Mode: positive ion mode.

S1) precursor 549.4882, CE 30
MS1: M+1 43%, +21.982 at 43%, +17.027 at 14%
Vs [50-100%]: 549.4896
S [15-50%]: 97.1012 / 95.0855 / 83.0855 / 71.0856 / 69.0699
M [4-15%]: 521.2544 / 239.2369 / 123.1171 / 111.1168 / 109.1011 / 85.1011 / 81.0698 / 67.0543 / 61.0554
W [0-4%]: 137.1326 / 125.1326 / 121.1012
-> The ion is C35H65O4+. (p = 0.99). Retention time: 5.8 min.
Annotated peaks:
67.0543 C5H7+
69.0699 C5H9+
71.0856 C5H11+
81.0698 C6H9+
83.0855 C6H11+
85.1011 C6H13+
95.0855 C7H11+
97.1012 C7H13+
109.1011 C8H13+
111.1168 C8H15+
121.1012 C9H13+
123.1171 C9H15+
125.1326 C9H17+
137.1326 C10H17+
239.2369 C16H31O+
549.4896 C35H65O4+ precursor

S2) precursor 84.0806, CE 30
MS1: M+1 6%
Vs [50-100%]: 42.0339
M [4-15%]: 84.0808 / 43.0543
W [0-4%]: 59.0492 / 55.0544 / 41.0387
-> The ion is C5H10N+. (p = 0.99). Retention time: 5.8 min.
Annotated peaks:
42.0339 C2H4N+ loss of C3H6
43.0543 C3H7+ loss of C2H3N
84.0808 C5H10N+ precursor

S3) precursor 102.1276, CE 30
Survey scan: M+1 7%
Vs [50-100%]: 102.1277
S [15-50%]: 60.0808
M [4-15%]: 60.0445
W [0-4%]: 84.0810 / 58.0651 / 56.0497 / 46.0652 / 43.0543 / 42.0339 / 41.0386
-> The ion is C6H16N+. (p = 0.97). Retention time: 5.8 min.
Annotated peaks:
41.0386 C3H5+ loss of C3H11N
43.0543 C3H7+ loss of C3H9N
60.0808 C3H10N+ loss of C3H6
102.1277 C6H16N+ precursor

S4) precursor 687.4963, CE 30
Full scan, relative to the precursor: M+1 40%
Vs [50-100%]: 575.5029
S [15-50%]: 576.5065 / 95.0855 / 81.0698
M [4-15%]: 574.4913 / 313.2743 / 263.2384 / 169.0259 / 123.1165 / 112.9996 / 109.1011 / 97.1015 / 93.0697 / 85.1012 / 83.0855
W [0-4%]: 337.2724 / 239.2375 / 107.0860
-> C38H72O8P+; most likely C38H71O8P as [M+H]+. No structure assigned. (p = 0.98). Retention time: 5.8 min.
Annotated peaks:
81.0698 C6H9+
83.0855 C6H11+
85.1012 C6H13+
93.0697 C7H9+
95.0855 C7H11+
97.1015 C7H13+
109.1011 C8H13+
112.9996 CH6O4P+
123.1165 C9H15+
169.0259 C4H10O5P+
313.2743 C19H37O3+
575.5029 C37H67O4+
Ranked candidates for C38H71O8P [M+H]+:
CCCCCC=CCC=CCCCCCCCC(=O)OC(COC(=O)CCCCCCCCCCCCCCC)COP(=O)(O)OC: 0.30
CCCCCC=CCC=CCCCCCCCC(=O)OCC(COP(=O)(O)OC)OC(=O)CCCCCCCCCCCCCCC (in silico): 0.05
not listed: 0.65

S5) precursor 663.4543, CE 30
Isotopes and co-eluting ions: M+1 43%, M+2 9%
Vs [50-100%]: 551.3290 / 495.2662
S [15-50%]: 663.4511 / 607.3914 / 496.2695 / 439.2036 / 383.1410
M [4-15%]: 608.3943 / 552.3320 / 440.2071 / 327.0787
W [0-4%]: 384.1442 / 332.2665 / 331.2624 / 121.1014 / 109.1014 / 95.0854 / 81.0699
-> Neutral formula C42H63O4P ([M+H]+); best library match Tris(2,4-di-tert-butylphenyl)phosphate, SMILES CC(C)(C)c1ccc(OP(=O)(Oc2ccc(C(C)(C)C)cc2C(C)(C)C)Oc2ccc(C(C)(C)C)cc2C(C)(C)C)c(C(C)(C)C)c1. Retention time: 5.8 min.
Annotated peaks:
327.0787 C18H16O4P+
383.1410 C22H24O4P+
439.2036 C26H32O4P+
495.2662 C30H40O4P+
551.3290 C34H48O4P+
607.3914 C38H56O4P+ loss of C4H8
663.4511 C42H64O4P+ precursor

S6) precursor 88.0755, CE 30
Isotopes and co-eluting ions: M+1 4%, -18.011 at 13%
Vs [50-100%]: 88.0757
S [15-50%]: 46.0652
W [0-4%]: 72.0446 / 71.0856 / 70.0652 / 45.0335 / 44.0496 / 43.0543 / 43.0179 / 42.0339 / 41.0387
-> The ion is C4H10NO+. (p = 1.00). Retention time: 5.7 min.
Annotated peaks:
43.0179 C2H3O+ loss of C2H7N
43.0543 C3H7+ loss of CH3NO
46.0652 C2H8N+ loss of C2H2O
70.0652 C4H8N+ loss of H2O
88.0757 C4H10NO+ precursor

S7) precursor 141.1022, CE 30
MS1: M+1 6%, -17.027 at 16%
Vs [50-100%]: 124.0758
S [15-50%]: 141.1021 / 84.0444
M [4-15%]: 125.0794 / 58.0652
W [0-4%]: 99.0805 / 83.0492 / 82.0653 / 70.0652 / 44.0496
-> The ion is C7H13N2O+. (p = 1.00). Retention time: 5.7 min.
Annotated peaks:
58.0652 C3H8N+ loss of C4H5NO
84.0444 C4H6NO+ loss of C3H7N
124.0758 C7H10NO+ loss of NH3
141.1021 C7H13N2O+ precursor

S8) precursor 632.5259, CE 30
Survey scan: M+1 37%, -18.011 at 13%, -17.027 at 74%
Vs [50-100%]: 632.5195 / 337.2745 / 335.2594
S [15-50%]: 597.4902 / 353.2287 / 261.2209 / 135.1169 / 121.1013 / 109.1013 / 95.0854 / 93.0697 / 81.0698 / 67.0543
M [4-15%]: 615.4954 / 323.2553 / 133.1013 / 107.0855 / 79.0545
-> Level 3: DG 18:2_18:3 | C39H66O5 | [M+NH4]+. Retention time: 5.9 min.
Annotated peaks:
67.0543 C5H7+
79.0545 C6H7+
81.0698 C6H9+
93.0697 C7H9+
95.0854 C7H11+
107.0855 C8H11+
109.1013 C8H13+
121.1013 C9H13+
133.1013 C10H13+
135.1169 C10H15+
261.2209 C18H29O+
335.2594 C21H35O3+
337.2745 C21H37O3+
597.4902 C39H65O4+ loss of H2O + NH3
632.5195 C39H70NO5+ precursor

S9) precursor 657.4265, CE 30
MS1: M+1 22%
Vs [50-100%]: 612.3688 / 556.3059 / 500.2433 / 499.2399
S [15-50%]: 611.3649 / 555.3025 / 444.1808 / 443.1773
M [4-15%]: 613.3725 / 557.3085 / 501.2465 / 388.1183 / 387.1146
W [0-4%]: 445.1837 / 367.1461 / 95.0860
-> Unassigned. Retention time: 5.7 min.

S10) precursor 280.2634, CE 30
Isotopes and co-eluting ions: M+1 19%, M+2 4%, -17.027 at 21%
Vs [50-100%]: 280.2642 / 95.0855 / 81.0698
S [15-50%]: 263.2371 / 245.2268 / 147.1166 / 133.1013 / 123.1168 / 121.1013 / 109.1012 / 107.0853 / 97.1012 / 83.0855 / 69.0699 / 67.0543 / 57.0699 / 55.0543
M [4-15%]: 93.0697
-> The ion is C18H34NO+. Likely class: Fatty Acyls. (p = 1.00). Retention time: 5.9 min.
Annotated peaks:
55.0543 C4H7+
57.0699 C4H9+
67.0543 C5H7+
69.0699 C5H9+
81.0698 C6H9+
83.0855 C6H11+
93.0697 C7H9+
95.0855 C7H11+
97.1012 C7H13+
107.0853 C8H11+
109.1012 C8H13+
121.1013 C9H13+
123.1168 C9H15+
133.1013 C10H13+
147.1166 C11H15+
245.2268 C18H29+ loss of H2O + NH3
263.2371 C18H31O+ loss of NH3
280.2642 C18H34NO+ precursor

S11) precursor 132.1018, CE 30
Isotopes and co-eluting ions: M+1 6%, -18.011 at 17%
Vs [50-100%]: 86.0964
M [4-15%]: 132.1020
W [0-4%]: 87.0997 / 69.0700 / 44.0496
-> C6H14NO2+; most likely C6H13NO2 as [M+H]+. No structure assigned. (p = 0.99). Retention time: 5.8 min.
Annotated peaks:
86.0964 C5H12N+ loss of CH2O2
132.1020 C6H14NO2+ precursor
Ranked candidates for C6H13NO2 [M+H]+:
Leucine, CC(C)CC(N)C(=O)O: 0.40
Isoleucine, CCC(C)C(N)C(=O)O: 0.08
not listed: 0.52

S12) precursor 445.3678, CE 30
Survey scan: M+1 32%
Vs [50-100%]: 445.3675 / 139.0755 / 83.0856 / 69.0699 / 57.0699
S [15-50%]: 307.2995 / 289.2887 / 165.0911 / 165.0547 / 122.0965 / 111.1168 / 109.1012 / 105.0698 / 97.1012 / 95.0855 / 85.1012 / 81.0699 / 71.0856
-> The ion is C29H49O3+. (p = 0.98). Retention time: 5.8 min.
Annotated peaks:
57.0699 C4H9+
69.0699 C5H9+
71.0856 C5H11+
81.0699 C6H9+
83.0856 C6H11+
85.1012 C6H13+
95.0855 C7H11+
97.1012 C7H13+
105.0698 C8H9+
109.1012 C8H13+
111.1168 C8H15+
139.0755 C8H11O2+
165.0547 C9H9O3+
165.0911 C10H13O2+
289.2887 C21H37+
307.2995 C21H39O+
445.3675 C29H49O3+ precursor

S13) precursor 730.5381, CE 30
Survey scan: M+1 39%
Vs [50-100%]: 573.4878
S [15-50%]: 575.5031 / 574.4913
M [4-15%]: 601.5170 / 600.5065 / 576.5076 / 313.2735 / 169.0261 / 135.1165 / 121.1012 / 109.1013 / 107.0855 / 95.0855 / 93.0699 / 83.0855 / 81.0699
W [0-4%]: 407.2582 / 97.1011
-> The ion is C40H77NO8P+. Likely class: Glycerophospholipids. (p = 0.97). Retention time: 5.9 min.
Annotated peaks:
81.0699 C6H9+
83.0855 C6H11+
93.0699 C7H9+
95.0855 C7H11+
107.0855 C8H11+
109.1013 C8H13+
121.1012 C9H13+
135.1165 C10H15+
169.0261 C4H10O5P+
313.2735 C19H37O3+
573.4878 C37H65O4+
575.5031 C37H67O4+
601.5170 C39H69O4+

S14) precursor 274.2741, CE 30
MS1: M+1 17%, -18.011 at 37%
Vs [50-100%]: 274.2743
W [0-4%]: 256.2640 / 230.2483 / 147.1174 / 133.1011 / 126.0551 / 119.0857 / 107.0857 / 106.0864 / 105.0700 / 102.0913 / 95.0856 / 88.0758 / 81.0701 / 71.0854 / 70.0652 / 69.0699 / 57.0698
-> The ion is C16H36NO2+. (p = 1.00). Retention time: 5.8 min.
Annotated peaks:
57.0698 C4H9+
69.0699 C5H9+
71.0854 C5H11+
81.0701 C6H9+
95.0856 C7H11+
107.0857 C8H11+
230.2483 C14H32NO+ loss of C2H4O
256.2640 C16H34NO+ loss of H2O
274.2743 C16H36NO2+ precursor

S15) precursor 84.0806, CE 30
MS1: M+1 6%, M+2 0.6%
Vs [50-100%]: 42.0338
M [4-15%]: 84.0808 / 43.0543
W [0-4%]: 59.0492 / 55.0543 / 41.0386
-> The ion is C5H10N+. (p = 0.99). Retention time: 6.0 min.
Annotated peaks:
42.0338 C2H4N+ loss of C3H6
43.0543 C3H7+ loss of C2H3N
84.0808 C5H10N+ precursor

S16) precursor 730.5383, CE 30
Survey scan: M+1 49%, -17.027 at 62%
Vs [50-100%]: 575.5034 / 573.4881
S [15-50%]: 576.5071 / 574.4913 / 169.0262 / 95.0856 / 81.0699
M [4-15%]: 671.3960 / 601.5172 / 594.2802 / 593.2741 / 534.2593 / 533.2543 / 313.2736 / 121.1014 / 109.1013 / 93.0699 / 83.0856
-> The ion is C40H77NO8P+. (p = 0.97). Retention time: 5.8 min.
Annotated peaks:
81.0699 C6H9+
83.0856 C6H11+
93.0699 C7H9+
95.0856 C7H11+
109.1013 C8H13+
121.1014 C9H13+
169.0262 C4H10O5P+
313.2736 C19H37O3+
573.4881 C37H65O4+
575.5034 C37H67O4+
601.5172 C39H69O4+

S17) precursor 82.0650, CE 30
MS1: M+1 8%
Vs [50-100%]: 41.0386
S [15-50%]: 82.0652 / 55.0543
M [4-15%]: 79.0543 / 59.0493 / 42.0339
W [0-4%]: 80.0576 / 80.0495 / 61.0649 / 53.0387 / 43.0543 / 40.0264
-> The ion is C5H8N+. (p = 0.99). Retention time: 5.7 min.
Annotated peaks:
41.0386 C3H5+ loss of C2H3N
42.0339 C2H4N+ loss of C3H4
55.0543 C4H7+ loss of HCN
82.0652 C5H8N+ precursor

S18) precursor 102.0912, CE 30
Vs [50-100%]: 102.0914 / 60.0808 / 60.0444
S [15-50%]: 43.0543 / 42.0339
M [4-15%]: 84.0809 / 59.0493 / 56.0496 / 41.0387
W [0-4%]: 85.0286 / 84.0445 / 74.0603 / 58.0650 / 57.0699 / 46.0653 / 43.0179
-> The ion is C5H12NO+. (p = 1.00). Retention time: 5.7 min.
Annotated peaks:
41.0387 C3H5+ loss of C2H7NO
42.0339 C2H4N+ loss of C3H8O
43.0543 C3H7+ loss of C2H5NO
46.0653 C2H8N+ loss of C3H4O
56.0496 C3H6N+ loss of C2H6O
59.0493 C3H7O+ loss of C2H5N
60.0444 C2H6NO+ loss of C3H6
60.0808 C3H10N+ loss of C2H2O
74.0603 C3H8NO+ loss of C2H4
84.0809 C5H10N+ loss of H2O
102.0914 C5H12NO+ precursor

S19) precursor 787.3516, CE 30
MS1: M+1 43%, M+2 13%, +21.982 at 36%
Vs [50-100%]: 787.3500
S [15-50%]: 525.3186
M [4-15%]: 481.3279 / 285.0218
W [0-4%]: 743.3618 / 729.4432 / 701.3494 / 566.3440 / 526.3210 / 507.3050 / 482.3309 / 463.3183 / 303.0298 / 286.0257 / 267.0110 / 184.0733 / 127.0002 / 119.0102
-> No annotation. Retention time: 5.9 min.

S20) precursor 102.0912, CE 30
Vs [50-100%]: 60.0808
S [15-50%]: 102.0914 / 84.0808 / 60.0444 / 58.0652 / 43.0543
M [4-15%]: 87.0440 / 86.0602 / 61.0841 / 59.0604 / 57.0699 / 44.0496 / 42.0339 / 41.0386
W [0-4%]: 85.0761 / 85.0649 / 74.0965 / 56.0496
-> The ion is C5H12NO+. (p = 1.00). Retention time: 5.9 min.
Annotated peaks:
41.0386 C3H5+ loss of C2H7NO
42.0339 C2H4N+ loss of C3H8O
43.0543 C3H7+ loss of C2H5NO
44.0496 C2H6N+ loss of C3H6O
57.0699 C4H9+ loss of CH3NO
58.0652 C3H8N+ loss of C2H4O
60.0444 C2H6NO+ loss of C3H6
60.0808 C3H10N+ loss of C2H2O
84.0808 C5H10N+ loss of H2O
86.0602 C4H8NO+ loss of CH4
102.0914 C5H12NO+ precursor

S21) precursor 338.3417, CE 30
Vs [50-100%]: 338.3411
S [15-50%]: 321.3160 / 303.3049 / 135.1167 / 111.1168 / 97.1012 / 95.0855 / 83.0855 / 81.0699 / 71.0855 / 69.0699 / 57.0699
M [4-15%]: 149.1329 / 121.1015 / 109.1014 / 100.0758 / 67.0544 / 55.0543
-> Lipid FA 22:1 amide (C22H43NO, [M+H]+), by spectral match. Retention time: 5.9 min.
Annotated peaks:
55.0543 C4H7+
57.0699 C4H9+
67.0544 C5H7+
69.0699 C5H9+
71.0855 C5H11+
81.0699 C6H9+
83.0855 C6H11+
95.0855 C7H11+
97.1012 C7H13+
100.0758 C5H10NO+
109.1014 C8H13+
111.1168 C8H15+
121.1015 C9H13+
135.1167 C10H15+
149.1329 C11H17+
303.3049 C22H39+ loss of H2O + NH3
321.3160 C22H41O+ loss of NH3
338.3411 C22H44NO+ precursor

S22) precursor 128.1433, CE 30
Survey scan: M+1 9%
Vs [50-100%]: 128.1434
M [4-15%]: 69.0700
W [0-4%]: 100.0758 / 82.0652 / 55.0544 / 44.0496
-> C8H18N+; most likely C8H17N as [M+H]+. No structure assigned. (p = 0.95). Retention time: 5.7 min.
Annotated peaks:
44.0496 C2H6N+ loss of C6H12
55.0544 C4H7+ loss of C4H11N
69.0700 C5H9+ loss of C3H9N
128.1434 C8H18N+ precursor

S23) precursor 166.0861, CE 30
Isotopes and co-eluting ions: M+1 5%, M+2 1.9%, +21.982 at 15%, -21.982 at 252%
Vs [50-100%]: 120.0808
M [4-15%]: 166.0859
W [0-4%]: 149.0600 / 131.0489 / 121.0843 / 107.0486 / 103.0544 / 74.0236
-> Putatively Phenylalanine (C9H11NO2, [M+H]+): NC(Cc1ccccc1)C(=O)O. Retention time: 5.9 min.
Annotated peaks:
103.0544 C8H7+ loss of CH5NO2
107.0486 C7H7O+ loss of C2H5NO
120.0808 C8H10N+ loss of CH2O2
131.0489 C9H7O+ loss of H2O + NH3
149.0600 C9H9O2+ loss of NH3
166.0859 C9H12NO2+ precursor

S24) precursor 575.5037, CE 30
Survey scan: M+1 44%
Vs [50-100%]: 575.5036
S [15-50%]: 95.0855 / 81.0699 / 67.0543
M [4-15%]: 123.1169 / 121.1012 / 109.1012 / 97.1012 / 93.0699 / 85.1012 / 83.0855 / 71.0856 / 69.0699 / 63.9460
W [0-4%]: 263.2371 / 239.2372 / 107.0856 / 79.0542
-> The ion is C37H67O4+. (p = 1.00). Retention time: 5.9 min.
Annotated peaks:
67.0543 C5H7+
69.0699 C5H9+
71.0856 C5H11+
79.0542 C6H7+
81.0699 C6H9+
83.0855 C6H11+
85.1012 C6H13+
93.0699 C7H9+
95.0855 C7H11+
97.1012 C7H13+
107.0856 C8H11+
109.1012 C8H13+
121.1012 C9H13+
123.1169 C9H15+
239.2372 C16H31O+
263.2371 C18H31O+
575.5036 C37H67O4+ precursor

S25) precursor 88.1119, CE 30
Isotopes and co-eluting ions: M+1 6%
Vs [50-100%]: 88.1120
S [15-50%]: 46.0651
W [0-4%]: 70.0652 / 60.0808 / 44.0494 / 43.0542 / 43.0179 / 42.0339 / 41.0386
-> Ion formula probably C5H14N+. (p = 0.89). Retention time: 6.0 min.
Annotated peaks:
41.0386 C3H5+ loss of C2H9N
43.0542 C3H7+ loss of C2H7N
46.0651 C2H8N+ loss of C3H6
60.0808 C3H10N+ loss of C2H4
88.1120 C5H14N+ precursor

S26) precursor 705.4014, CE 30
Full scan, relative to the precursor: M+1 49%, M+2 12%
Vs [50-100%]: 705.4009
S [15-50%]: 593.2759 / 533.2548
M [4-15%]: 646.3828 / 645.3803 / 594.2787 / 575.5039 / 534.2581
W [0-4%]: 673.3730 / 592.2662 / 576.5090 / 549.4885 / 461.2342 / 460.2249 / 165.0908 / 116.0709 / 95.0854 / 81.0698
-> Unknown. Retention time: 5.8 min.

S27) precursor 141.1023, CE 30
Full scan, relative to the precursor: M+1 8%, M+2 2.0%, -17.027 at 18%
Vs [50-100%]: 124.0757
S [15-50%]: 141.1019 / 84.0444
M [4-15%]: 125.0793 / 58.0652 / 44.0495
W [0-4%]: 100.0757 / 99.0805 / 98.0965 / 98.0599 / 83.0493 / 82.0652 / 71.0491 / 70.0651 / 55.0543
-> The ion is C7H13N2O+. (p = 1.00). Retention time: 5.8 min.
Annotated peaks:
44.0495 C2H6N+ loss of C5H7NO
58.0652 C3H8N+ loss of C4H5NO
84.0444 C4H6NO+ loss of C3H7N
124.0757 C7H10NO+ loss of NH3
141.1019 C7H13N2O+ precursor

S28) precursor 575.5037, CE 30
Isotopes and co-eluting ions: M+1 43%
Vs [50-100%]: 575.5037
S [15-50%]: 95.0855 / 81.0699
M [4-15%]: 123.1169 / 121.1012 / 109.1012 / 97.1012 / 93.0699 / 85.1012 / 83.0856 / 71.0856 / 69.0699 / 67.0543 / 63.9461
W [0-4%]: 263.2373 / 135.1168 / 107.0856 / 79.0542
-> The ion is C37H67O4+. Likely class: Glycerolipids. (p = 1.00). Retention time: 5.8 min.
Annotated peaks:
67.0543 C5H7+
69.0699 C5H9+
71.0856 C5H11+
79.0542 C6H7+
81.0699 C6H9+
83.0856 C6H11+
85.1012 C6H13+
93.0699 C7H9+
95.0855 C7H11+
97.1012 C7H13+
107.0856 C8H11+
109.1012 C8H13+
121.1012 C9H13+
123.1169 C9H15+
135.1168 C10H15+
263.2373 C18H31O+
575.5037 C37H67O4+ precursor

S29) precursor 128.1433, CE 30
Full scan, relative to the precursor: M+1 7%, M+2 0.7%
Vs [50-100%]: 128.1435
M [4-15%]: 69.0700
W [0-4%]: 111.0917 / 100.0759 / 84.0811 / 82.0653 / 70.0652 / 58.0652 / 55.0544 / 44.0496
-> C8H18N+; most likely C8H17N as [M+H]+. No structure assigned. (p = 0.91). Retention time: 6.0 min.
Annotated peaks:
44.0496 C2H6N+ loss of C6H12
55.0544 C4H7+ loss of C4H11N
58.0652 C3H8N+ loss of C5H10
69.0700 C5H9+ loss of C3H9N
70.0652 C4H8N+ loss of C4H10
84.0811 C5H10N+ loss of C3H8
128.1435 C8H18N+ precursor

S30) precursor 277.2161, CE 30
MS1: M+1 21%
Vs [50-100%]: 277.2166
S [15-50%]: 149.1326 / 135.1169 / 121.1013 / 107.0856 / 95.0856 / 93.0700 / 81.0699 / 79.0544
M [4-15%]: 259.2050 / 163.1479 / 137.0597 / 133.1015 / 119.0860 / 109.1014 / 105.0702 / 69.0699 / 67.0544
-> The ion is C18H29O2+. (p = 1.00). Retention time: 5.8 min.
Annotated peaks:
67.0544 C5H7+
69.0699 C5H9+
79.0544 C6H7+
81.0699 C6H9+
93.0700 C7H9+
95.0856 C7H11+
105.0702 C8H9+
107.0856 C8H11+
109.1014 C8H13+
119.0860 C9H11+
121.1013 C9H13+
133.1015 C10H13+
135.1169 C10H15+
137.0597 C8H9O2+
149.1326 C11H17+
163.1479 C12H19+
259.2050 C18H27O+ loss of H2O
277.2166 C18H29O2+ precursor

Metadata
Organism: Medicago sativa (alfalfa silage)
Instrument: Thermo Orbitrap Exploris 120
Treatment: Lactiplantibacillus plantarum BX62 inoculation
Material: alfalfa silage
Method: positive mode
Sample metadata: chromatography: Reversed phase; Phenomenex Kinetex HILIC (50 x 2.1 mm, 2.6 μm); factor: BX62 inoculation
Data set: Silage-derived flavonoids reprogram rumen microbiota to improve milk fat synthesis via rumen-mammary gland axis
Repository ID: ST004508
